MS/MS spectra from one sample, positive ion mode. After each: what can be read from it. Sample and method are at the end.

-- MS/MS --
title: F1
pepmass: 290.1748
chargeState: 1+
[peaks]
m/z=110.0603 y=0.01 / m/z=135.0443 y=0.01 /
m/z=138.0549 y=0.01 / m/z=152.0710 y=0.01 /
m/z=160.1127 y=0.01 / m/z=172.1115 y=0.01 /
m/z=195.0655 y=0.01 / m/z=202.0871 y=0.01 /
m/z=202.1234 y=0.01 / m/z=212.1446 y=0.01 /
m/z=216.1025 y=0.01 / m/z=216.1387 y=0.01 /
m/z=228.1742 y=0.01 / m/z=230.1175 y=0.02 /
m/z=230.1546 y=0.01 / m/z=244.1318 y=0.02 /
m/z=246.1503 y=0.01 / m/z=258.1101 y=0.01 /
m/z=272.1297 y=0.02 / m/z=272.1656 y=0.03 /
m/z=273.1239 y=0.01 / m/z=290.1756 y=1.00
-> Assigned ions: 272.1656 C17H22NO2+, 246.1503 C15H20NO2+, 230.1175 C14H16NO2+. The ion is C17H24NO3+. (p = 0.99). It comes off at 0.7 min.

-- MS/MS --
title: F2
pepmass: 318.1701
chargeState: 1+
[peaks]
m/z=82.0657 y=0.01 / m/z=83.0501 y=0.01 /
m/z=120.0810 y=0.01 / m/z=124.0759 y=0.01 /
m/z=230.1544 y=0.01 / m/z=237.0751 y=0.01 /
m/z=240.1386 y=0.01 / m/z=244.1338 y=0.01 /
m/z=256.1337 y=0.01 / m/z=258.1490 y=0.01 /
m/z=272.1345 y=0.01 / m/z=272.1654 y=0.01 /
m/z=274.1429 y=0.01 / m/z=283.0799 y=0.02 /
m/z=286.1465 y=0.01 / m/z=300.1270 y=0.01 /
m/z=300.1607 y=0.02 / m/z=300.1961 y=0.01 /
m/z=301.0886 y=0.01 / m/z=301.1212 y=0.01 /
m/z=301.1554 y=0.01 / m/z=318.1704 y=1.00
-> Fragments: 300.1607 C18H22NO3+, 272.1654 C17H22NO2+, 258.1490 C16H20NO2+. The ion is C18H24NO4+. (p = 0.91). It comes off at 0.7 min.

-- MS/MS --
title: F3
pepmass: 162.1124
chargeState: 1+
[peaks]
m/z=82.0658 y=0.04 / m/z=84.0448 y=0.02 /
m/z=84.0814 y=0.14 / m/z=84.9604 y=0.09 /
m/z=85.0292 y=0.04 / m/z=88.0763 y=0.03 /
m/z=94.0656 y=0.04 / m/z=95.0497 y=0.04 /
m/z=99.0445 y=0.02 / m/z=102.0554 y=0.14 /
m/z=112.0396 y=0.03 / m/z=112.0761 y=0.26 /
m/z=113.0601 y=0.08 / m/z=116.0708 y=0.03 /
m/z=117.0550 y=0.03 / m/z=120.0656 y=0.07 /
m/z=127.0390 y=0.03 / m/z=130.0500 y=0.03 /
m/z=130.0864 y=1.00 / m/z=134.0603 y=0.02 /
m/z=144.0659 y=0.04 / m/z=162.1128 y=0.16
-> Fragments: 130.0864 C6H12NO2+, 112.0761 C6H10NO+, 102.0554 C4H8NO2+, 84.0814 C5H10N+. The ion is C7H16NO3+. (p = 1.00). It comes off at 0.9 min.

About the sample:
Source given for the study: environmental samples
Acquired on: Q Exactive
Preparation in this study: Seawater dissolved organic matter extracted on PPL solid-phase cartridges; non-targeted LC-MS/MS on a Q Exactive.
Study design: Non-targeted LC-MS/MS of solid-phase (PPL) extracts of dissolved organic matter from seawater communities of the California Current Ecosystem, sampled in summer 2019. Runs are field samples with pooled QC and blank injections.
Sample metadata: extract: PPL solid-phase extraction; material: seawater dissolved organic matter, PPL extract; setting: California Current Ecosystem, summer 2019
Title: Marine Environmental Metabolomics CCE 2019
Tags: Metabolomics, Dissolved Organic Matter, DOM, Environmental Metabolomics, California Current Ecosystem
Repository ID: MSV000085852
